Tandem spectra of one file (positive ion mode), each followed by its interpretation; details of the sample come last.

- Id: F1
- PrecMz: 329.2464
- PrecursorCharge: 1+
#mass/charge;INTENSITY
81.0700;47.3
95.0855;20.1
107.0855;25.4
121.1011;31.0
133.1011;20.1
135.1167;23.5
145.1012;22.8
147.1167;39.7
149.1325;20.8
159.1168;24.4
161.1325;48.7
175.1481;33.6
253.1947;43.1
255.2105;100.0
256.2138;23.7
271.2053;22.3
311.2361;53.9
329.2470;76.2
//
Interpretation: Ion formula C22H33O2+; adduct and structure open. Likely class: Steroids and steroid derivatives. Observed at 3.9 min.
Peak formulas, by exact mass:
  m/z 329.2470 C22H33O2+ precursor
  m/z 311.2361 C22H31O+ (H2O lost)
  m/z 271.2053 C19H27O+ (C3H6O lost)
  m/z 255.2105 C19H27+ (C3H6O2 lost)
  m/z 253.1947 C19H25+ (C3H8O2 lost)
  m/z 175.1481 C13H19+
  m/z 161.1325 C12H17+
  m/z 159.1168 C12H15+
  m/z 149.1325 C11H17+
  m/z 147.1167 C11H15+
  m/z 145.1012 C11H13+
  m/z 135.1167 C10H15+
  m/z 133.1011 C10H13+
  m/z 107.0855 C8H11+
  m/z 95.0855 C7H11+
  m/z 81.0700 C6H9+

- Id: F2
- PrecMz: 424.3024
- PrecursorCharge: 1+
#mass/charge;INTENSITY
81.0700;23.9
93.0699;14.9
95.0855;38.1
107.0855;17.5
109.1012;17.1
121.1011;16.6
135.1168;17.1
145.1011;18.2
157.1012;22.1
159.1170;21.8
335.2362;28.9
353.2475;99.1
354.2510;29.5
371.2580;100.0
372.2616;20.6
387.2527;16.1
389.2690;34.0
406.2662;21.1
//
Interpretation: [M+NH4]+ of C24H38O5. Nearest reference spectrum 3-Dehydrocholic acid, CC(CCC(=O)O)C1CCC2C3C(O)CC4CC(=O)CCC4(C)C3CC(O)C12C; the fit is partial, so an isomer is as likely. Compound class: Lipids and lipid-like molecules > Steroids and steroid derivatives. Observed at 3.9 min.
Peak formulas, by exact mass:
  m/z 371.2580 C24H35O3+ (2 H2O + NH3 lost)
  m/z 353.2475 C24H33O2+ (H9NO3 lost)
  m/z 335.2362 C24H31O+ (H11NO4 lost)
  m/z 159.1170 C12H15+
  m/z 157.1012 C12H13+
  m/z 145.1011 C11H13+
  m/z 107.0855 C8H11+
  m/z 95.0855 C7H11+
  m/z 93.0699 C7H9+
  m/z 81.0700 C6H9+

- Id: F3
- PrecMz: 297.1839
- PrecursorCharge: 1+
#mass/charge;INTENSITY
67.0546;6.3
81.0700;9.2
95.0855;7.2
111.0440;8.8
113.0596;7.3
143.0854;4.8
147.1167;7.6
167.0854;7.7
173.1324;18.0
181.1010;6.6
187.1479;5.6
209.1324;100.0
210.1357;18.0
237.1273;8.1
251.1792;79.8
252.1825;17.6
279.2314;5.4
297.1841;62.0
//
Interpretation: C20H25O2+; most likely C20H24O2 as [M+H]+. No structure assigned. Observed at 3.9 min.
Peak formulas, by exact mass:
  m/z 297.1841 C20H25O2+ precursor
  m/z 251.1792 C19H23+ (CH2O2 lost)
  m/z 237.1273 C17H17O+ (C3H8O lost)
  m/z 209.1324 C16H17+ (C4H8O2 lost)
  m/z 187.1479 C14H19+
  m/z 181.1010 C14H13+
  m/z 173.1324 C13H17+
  m/z 167.0854 C13H11+
  m/z 147.1167 C11H15+
  m/z 143.0854 C11H11+
  m/z 113.0596 C6H9O2+
  m/z 111.0440 C6H7O2+
  m/z 95.0855 C7H11+
  m/z 81.0700 C6H9+
  m/z 67.0546 C5H7+
Structure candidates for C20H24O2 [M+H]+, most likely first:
  CC(C)c1ccc2c(c1)CCC1C3=C(CCC21C)C(=O)OC3: 44%
  not listed: 56%

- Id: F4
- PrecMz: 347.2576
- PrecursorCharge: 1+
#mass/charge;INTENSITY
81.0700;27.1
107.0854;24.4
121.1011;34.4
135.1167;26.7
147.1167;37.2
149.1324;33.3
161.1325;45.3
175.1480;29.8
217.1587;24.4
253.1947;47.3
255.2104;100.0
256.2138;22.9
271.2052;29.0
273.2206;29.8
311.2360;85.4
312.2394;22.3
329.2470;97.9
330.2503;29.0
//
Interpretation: Level 3: related to the [M+H-H2O]+ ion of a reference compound, CC(C=CC(=O)O)C1CCC2C3CCC4CC(O)CCC4(C)C3CC(O)C12C, with -C2H2 (-26.0157 Da). 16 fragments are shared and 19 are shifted. Ion formula C22H35O3+. The link is tentative. Observed at 3.9 min.
Peak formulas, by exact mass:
  m/z 329.2470 C22H33O2+ (H2O lost)
  m/z 311.2360 C22H31O+ (2 H2O lost)
  m/z 255.2104 C19H27+ (C3H8O3 lost)
  m/z 253.1947 C19H25+ (C3H10O3 lost)
  m/z 175.1480 C13H19+
  m/z 161.1325 C12H17+
  m/z 149.1324 C11H17+
  m/z 147.1167 C11H15+
  m/z 135.1167 C10H15+
  m/z 107.0854 C8H11+
  m/z 81.0700 C6H9+

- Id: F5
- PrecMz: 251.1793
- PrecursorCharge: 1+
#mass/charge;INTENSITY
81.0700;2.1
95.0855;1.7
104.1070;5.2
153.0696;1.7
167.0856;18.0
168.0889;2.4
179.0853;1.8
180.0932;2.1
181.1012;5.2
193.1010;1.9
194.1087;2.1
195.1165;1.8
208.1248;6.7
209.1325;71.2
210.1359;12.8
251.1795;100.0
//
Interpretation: Ion formula C19H23+; adduct and structure open. Observed at 3.9 min.
Peak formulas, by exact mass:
  m/z 251.1795 C19H23+ precursor
  m/z 209.1325 C16H17+ (C3H6 lost)
  m/z 181.1012 C14H13+ (C5H10 lost)
  m/z 167.0856 C13H11+ (C6H12 lost)

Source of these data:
Source: Rattus norvegicus
Instrument: Q Exactive
Preparation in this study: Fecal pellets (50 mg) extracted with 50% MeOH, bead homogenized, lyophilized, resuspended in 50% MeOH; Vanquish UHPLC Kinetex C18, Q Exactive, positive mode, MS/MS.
This injection: material: feces
Title: ONR RatStudy
